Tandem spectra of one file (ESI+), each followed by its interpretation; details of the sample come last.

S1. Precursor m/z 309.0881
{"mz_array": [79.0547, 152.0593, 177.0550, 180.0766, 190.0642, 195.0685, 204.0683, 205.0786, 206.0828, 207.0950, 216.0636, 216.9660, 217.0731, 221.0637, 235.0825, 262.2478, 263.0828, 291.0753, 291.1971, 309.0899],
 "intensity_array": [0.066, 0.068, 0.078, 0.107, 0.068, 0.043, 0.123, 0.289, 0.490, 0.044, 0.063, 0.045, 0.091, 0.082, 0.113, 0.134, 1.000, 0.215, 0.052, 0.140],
 "label": ["C6H7+", "", "C10H9O3+", "", "", "", "C14H8N2+•", "", "", "", "", "", "", "", "", "", "C16H11N2O2+ (loss of CH2O2)", "C17H11N2O3+ (loss of H2O)", "", "C17H13N2O4+ (precursor)"]}
Annotation?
Likely formula C17H12N2O4 ([M+H]+, ion C17H13N2O4+). RT = 15.8 min.
Structure candidates for C17H12N2O4 [M+H]+, most likely first: Flazin, O=C(O)c1cc2c([nH]c3ccccc32)c(-c2ccc(CO)o2)n1 (52%); O=C1c2ncccc2-c2[nH]c(=O)c3cc(CO)c(CO)cc3c21 (3%); none of these (45%)

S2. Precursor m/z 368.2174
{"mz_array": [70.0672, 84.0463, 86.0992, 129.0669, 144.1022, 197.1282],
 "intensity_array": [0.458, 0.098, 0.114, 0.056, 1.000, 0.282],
 "label": ["", "", "", "C5H9N2O2+", "C7H14NO2+", "C10H17N2O2+"]}
Identity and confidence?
Likely formula C18H29N3O5 ([M+H]+, ion C18H30N3O5+). Class: Carboxylic acids and derivatives. RT = 15.8 min.
Structure candidates for C18H29N3O5 [M+H]+, most likely first: CCOC(=O)C1CCCN1C(=O)C(NC(=O)C1CCC(=O)N1)C(C)CC (in silico) (10%); none of these (90%)

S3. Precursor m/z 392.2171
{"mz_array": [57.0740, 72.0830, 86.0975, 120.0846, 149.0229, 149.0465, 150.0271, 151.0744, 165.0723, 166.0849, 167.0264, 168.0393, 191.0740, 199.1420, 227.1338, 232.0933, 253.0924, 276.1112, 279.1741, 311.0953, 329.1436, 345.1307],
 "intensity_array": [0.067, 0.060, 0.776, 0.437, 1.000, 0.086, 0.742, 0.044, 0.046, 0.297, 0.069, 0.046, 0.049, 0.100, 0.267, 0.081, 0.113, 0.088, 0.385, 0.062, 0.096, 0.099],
 "label": ["", "", "C5H12N+", "", "C8H5O3+", "", "", "", "", "", "", "", "", "", "", "C8H14N3O5+", "", "", "C18H21N3+•", "", "", ""]}
What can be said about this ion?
Likely formula C20H29N3O5 ([M+H]+, ion C20H30N3O5+). Class: Polypeptides. RT = 15.8 min.
Structure candidates for C20H29N3O5 [M+H]+, most likely first: CC(=O)NC(C)C(=O)NC(CC(C)C)C(=O)NC(Cc1ccccc1)C(=O)O (in silico) (16%); none of these (84%)

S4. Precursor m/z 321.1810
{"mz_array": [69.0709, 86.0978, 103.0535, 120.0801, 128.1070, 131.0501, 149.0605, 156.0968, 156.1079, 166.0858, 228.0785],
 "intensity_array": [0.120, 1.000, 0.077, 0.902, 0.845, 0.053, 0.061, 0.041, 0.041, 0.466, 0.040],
 "label": ["C5H9+", "C5H12N+", "C8H7+", "C8H10N+", "C7H14NO+", "C9H7O+", "C9H9O2+", "", "", "C9H12NO2+", ""]}
Identity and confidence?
Likely formula C17H24N2O4 ([M+H]+, ion C17H25N2O4+). Class: Carboxylic acids and derivatives. RT = 15.8 min.
Structure candidates for C17H24N2O4 [M+H]+, most likely first: CC(=O)NC(CC(C)C)C(=O)NC(Cc1ccccc1)C(=O)O (20%); CCC(C)C(NC(C)=O)C(=O)NC(Cc1ccccc1)C(=O)O (in silico) (16%); none of these (64%)

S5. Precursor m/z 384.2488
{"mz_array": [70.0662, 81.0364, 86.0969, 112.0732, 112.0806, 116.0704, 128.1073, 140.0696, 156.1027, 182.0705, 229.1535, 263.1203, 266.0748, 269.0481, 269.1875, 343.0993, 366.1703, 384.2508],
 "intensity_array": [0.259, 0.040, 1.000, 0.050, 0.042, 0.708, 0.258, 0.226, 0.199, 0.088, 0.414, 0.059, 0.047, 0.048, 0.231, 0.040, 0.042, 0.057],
 "label": ["C4H8N+", "", "C5H12N+", "", "", "C5H10NO2+", "C7H14NO+", "", "C8H14NO2+", "C11H8N3+", "", "", "", "", "C14H25N2O3+", "", "", "C19H34N3O5+ (precursor)"]}
What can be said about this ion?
Likely formula C19H33N3O5 ([M+H]+, ion C19H34N3O5+). Class: Carboxylic acids and derivatives. RT = 15.9 min.
Structure candidates for C19H33N3O5 [M+H]+, most likely first: CCC(C)C(NC(C)=O)C(=O)NC(C(=O)N1CCCC1C(=O)O)C(C)CC (in silico) (6%); CCC(C)C(NC(C)=O)C(=O)NC(CC(C)C)C(=O)N1CCCC1C(=O)O (in silico) (5%); none of these (89%)

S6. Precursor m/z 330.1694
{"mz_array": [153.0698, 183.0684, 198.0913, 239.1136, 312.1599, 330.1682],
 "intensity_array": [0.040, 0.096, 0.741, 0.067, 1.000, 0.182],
 "label": ["C12H9+", "", "C13H12NO+", "", "C19H22NO3+ (loss of H2O)", "C19H24NO4+ (precursor)"]}
Best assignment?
Likely formula C19H23NO4 ([M+H]+, ion C19H24NO4+). RT = 15.9 min

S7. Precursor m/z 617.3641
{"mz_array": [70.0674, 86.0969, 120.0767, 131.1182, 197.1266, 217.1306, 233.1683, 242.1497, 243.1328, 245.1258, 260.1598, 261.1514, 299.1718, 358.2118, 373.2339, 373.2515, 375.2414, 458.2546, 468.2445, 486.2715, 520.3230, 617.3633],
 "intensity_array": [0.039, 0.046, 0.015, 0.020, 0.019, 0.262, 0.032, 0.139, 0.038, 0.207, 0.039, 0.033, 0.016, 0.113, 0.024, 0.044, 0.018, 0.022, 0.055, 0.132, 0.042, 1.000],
 "label": ["", "C5H12N+", "C3H10N3O2+", "C6H15N2O+", "", "C8H17N4O3+", "", "C11H20N3O3+", "", "C9H17N4O4+", "", "C19H19N+•", "C13H23N4O4+", "", "", "", "", "C26H36NO6+", "C21H34N5O7+", "C25H36N5O5+", "", "C31H49N6O7+ (precursor)"]}
What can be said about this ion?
Likely formula C31H48N6O7 ([M+H]+, ion C31H49N6O7+). Class: Polypeptides. RT = 15.9 min

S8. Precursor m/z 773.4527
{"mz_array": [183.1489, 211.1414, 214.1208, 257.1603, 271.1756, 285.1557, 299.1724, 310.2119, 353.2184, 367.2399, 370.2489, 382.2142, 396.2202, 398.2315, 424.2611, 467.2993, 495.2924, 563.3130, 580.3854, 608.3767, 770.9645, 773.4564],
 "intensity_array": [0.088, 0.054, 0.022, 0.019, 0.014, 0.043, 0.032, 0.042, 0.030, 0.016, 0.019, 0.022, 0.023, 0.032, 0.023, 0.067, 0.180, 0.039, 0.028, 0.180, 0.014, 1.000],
 "label": ["C10H19N2O+", "", "", "", "", "", "", "", "", "", "C22H32N3O2+", "C22H28N3O3+", "", "", "C25H34N3O3+", "", "", "", "", "", "", "C38H61N8O9+ (precursor)"]}
Annotation?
Likely formula C38H60N8O9 ([M+H]+, ion C38H61N8O9+). Class: Polypeptides. RT = 15.9 min

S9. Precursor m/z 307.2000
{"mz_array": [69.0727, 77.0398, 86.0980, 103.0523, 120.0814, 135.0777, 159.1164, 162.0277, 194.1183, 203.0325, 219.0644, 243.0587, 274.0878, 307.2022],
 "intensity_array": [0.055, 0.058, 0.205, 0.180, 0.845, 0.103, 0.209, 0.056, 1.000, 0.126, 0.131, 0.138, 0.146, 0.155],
 "label": ["", "C6H5+", "", "", "C8H10N+", "C4H11N2O3+", "C12H15+", "", "C11H16NO2+", "", "", "", "", "C17H27N2O3+ (precursor)"]}
Best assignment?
Likely formula C17H26N2O3 ([M+H]+, ion C17H27N2O3+). Class: Carboxylic acids and derivatives. RT = 16.1 min.
Structure candidates for C17H26N2O3 [M+H]+, most likely first: CCOC(=O)C(Cc1ccccc1)NC(=O)C(N)CC(C)C (7%); CCOC(=O)C(Cc1ccccc1)NC(=O)C(N)C(C)CC (in silico) (6%); none of these (87%)

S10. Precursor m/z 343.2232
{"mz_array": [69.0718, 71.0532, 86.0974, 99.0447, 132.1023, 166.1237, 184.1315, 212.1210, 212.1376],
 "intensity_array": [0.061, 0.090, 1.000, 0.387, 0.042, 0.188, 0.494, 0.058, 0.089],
 "label": ["", "", "C5H12N+", "C5H7O2+", "C6H14NO2+", "C10H16NO+", "", "", ""]}
Annotation?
Likely formula C17H30N2O5 ([M+H]+, ion C17H31N2O5+). Class: Carboxylic acids and derivatives. RT = 16.1 min

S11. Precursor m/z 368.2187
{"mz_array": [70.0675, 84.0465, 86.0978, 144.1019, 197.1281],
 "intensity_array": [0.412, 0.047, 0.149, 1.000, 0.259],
 "label": ["", "", "C5H12N+", "C7H14NO2+", "C10H17N2O2+"]}
What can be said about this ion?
Likely formula C18H29N3O5 ([M+H]+, ion C18H30N3O5+). Class: Carboxylic acids and derivatives. RT = 16.1 min.
Structure candidates for C18H29N3O5 [M+H]+, most likely first: CCOC(=O)C1CCCN1C(=O)C(NC(=O)C1CCC(=O)N1)C(C)CC (in silico) (10%); none of these (90%)

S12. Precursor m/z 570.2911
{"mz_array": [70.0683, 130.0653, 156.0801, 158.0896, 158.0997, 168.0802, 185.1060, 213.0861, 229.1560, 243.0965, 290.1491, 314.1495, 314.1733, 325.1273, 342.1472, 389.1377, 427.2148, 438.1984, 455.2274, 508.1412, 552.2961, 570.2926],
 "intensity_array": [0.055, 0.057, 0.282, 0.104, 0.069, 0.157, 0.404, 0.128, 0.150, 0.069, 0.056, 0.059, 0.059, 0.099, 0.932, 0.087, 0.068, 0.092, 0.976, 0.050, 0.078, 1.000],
 "label": ["", "C9H8N+", "C11H10N+", "", "", "C12H10N+", "", "", "C11H21N2O3+", "", "C15H20N3O3+", "C17H20N3O3+", "", "", "", "C19H21N2O7+", "", "C19H28N5O7+", "C24H31N4O5+", "", "", "C29H40N5O7+ (precursor)"]}
Identity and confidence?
Likely formula C29H39N5O7 ([M+H]+, ion C29H40N5O7+). RT = 16.2 min

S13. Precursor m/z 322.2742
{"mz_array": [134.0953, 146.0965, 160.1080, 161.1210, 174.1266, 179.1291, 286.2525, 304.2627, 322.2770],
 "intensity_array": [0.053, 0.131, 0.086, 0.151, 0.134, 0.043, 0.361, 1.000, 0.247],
 "label": ["", "C10H12N+", "", "C11H15N+•", "", "", "C20H32N+ (loss of 2 H2O)", "C20H34NO+ (loss of H2O)", "C20H36NO2+ (precursor)"]}
Identity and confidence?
Likely formula C20H35NO2 ([M+H]+, ion C20H36NO2+). RT = 16.2 min

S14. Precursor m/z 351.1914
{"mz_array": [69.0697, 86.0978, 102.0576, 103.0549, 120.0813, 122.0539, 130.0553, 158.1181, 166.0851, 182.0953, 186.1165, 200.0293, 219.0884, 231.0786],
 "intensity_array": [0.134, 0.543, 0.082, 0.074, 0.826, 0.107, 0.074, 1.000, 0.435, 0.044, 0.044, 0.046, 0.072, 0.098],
 "label": ["C5H9+", "C5H12N+", "", "C8H7+", "C8H10N+", "", "", "C8H16NO2+", "", "", "", "", "", ""]}
What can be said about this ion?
Likely formula C18H26N2O5 ([M+H]+, ion C18H27N2O5+). RT = 16.2 min.
Structure candidates for C18H26N2O5 [M+H]+, most likely first: CCC(C)C(NC(=O)C(C)O)C(=O)NC(Cc1ccccc1)C(=O)O (in silico) (15%); CC(C)CC(NC(=O)C(C)O)C(=O)NC(Cc1ccccc1)C(=O)O (in silico) (3%); none of these (82%)

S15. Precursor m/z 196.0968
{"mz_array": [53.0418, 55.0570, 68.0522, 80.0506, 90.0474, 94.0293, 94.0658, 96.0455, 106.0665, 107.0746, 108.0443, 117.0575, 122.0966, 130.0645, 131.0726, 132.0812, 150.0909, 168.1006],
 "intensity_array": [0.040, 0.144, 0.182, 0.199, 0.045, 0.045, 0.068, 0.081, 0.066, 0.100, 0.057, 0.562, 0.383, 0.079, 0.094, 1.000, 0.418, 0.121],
 "label": ["", "", "", "C5H6N+", "", "C5H4NO+", "C6H8N+", "C5H6NO+", "C7H8N+ (loss of C3H6O3)", "", "C6H6NO+ (loss of C4H8O2)", "C8H7N+•", "C8H12N+ (loss of C2H2O3)", "C9H8N+ (loss of CH6O3)", "", "C9H10N+ (loss of CH2O2 + H2O)", "C9H12NO+ (loss of CH2O2)", ""]}
Which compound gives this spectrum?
Likely formula C10H13NO3 ([M+H]+, ion C10H14NO3+). RT = 16.3 min

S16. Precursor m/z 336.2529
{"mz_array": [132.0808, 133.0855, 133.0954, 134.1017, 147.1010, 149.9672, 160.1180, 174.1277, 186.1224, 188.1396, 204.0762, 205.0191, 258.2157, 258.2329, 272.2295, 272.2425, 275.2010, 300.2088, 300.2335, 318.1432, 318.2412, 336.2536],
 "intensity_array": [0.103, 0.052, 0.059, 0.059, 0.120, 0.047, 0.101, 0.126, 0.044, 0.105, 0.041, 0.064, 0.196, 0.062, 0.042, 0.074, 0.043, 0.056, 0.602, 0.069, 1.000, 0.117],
 "label": ["C9H10N+", "", "", "", "C7H15O3+", "", "", "C12H16N+", "", "", "", "", "", "", "", "", "C18H27O2+ (loss of C2H7NO)", "", "C20H30NO+ (loss of 2 H2O)", "", "C20H32NO2+ (loss of H2O)", "C20H34NO3+ (precursor)"]}
Identity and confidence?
Likely formula C20H33NO3 ([M+H]+, ion C20H34NO3+). RT = 16.4 min

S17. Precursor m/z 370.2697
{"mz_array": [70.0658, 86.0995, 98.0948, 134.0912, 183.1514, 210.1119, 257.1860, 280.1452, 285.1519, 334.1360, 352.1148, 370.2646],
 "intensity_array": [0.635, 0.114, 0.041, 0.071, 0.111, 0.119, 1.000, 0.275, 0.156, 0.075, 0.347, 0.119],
 "label": ["C4H8N+", "", "", "", "", "C11H16NO3+", "C13H25N2O3+", "", "", "", "", ""]}
Which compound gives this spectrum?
Ion formula C19H36N3O4+; adduct and structure open. RT = 16.5 min

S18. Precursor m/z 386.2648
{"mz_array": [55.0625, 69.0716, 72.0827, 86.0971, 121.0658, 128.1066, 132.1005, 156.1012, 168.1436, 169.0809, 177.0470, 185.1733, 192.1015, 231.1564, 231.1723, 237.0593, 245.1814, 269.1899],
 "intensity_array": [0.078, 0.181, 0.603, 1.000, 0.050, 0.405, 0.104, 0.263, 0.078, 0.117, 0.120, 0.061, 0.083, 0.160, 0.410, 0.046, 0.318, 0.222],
 "label": ["", "", "", "C5H12N+", "C8H9O+", "C7H14NO+", "", "C8H14NO2+", "", "", "", "", "C11H14NO2+", "", "C11H23N2O3+", "", "", "C17H23N3+•"]}
Identity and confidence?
Likely formula C19H35N3O5 ([M+H]+, ion C19H36N3O5+). RT = 16.6 min

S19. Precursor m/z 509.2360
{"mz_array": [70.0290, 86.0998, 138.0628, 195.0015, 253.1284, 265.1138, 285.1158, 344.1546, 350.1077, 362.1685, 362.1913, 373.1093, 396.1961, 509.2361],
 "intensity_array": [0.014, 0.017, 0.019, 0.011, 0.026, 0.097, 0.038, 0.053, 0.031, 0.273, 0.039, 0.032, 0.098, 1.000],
 "label": ["C3H4NO+", "", "", "C5H4N2NaO5+", "", "", "C9H18N4NaO5+", "C22H20N2O2+•", "", "C16H25N3NaO5+", "C16H27N4NaO4+•", "", "", "C25H34N4NaO6+ (precursor)"]}
What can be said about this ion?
Ion formula C25H34N4NaO6+; adduct and structure open. This ion alone may not settle the call. RT = 16.6 min

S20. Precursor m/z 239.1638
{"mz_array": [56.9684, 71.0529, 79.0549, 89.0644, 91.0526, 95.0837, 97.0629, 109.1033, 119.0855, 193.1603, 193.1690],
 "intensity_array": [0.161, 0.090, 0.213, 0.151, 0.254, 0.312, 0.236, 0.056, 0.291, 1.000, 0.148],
 "label": ["", "", "C6H7+", "", "", "", "", "", "C9H11+", "C13H21O+ (loss of CH2O2)", ""]}
What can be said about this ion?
Ion formula C14H23O3+; adduct and structure open. RT = 16.7 min

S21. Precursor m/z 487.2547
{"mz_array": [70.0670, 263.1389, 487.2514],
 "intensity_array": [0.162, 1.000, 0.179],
 "label": ["", "C14H19N2O3+", "C25H35N4O6+ (precursor)"]}
What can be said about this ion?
Ion formula C25H35N4O6+; adduct and structure open. RT = 16.7 min

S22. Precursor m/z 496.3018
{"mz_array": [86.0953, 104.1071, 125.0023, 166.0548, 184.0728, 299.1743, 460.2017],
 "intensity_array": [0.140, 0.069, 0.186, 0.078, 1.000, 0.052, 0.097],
 "label": ["", "C5H14NO+", "", "", "C5H15NO4P+", "", ""]}
What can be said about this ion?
[M+H]+ of PC 15:0, C23H46NO8P. RT = 16.8 min

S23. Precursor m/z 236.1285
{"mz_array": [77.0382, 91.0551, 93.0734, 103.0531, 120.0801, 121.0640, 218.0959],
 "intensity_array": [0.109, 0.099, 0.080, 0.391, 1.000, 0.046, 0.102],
 "label": ["C6H5+", "C7H7+", "", "", "C8H10N+", "C8H9O+", "C13H14O3+•"]}
Best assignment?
Likely formula C13H17NO3 ([M+H]+, ion C13H18NO3+). Class: Carboxylic acids and derivatives. RT = 16.9 min.
Structure candidates for C13H17NO3 [M+H]+, most likely first: 2-(2-methylpropanoylamino)-3-phenylpropanoic acid, CC(C)C(=O)NC(Cc1ccccc1)C(=O)O (47%); Phe-C4:0, CCCC(=O)NC(Cc1ccccc1)C(=O)O (3%); none of these (50%)

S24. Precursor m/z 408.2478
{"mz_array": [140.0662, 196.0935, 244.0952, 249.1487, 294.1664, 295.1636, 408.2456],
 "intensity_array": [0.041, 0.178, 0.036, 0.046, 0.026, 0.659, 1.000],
 "label": ["", "", "C9H14N3O5+", "C15H21O3+", "C14H25NNaO4+", "C13H24N2NaO4+", "C19H35N3NaO5+ (precursor)"]}
Identity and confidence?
Likely formula C19H35N3O5 ([M+Na]+, ion C19H35N3NaO5+). RT = 16.9 min

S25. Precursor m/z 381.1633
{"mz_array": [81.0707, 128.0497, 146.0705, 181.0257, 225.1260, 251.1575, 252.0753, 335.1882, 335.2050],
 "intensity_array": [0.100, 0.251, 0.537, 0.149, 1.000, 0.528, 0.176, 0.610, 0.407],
 "label": ["C6H9+", "C9H6N+", "", "", "C14H18NaO+", "", "", "", ""]}
Annotation?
Likely formula C16H26N2O7 ([M+Na]+, ion C16H26N2NaO7+). Class: Carboxylic acids and derivatives. This ion alone may not settle the call. RT = 17.0 min

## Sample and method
Source given for the study: vinegar
Acquired on: Agilent 5977B,  TripleTOF5600
Sample metadata: material: commercial vinegar
Project: Comprehensive Metabolomic Comparison of Five Cereal Vinegars Using Non-Targeted and Chemical Isotope Labeling LC-MS Analysis
MassIVE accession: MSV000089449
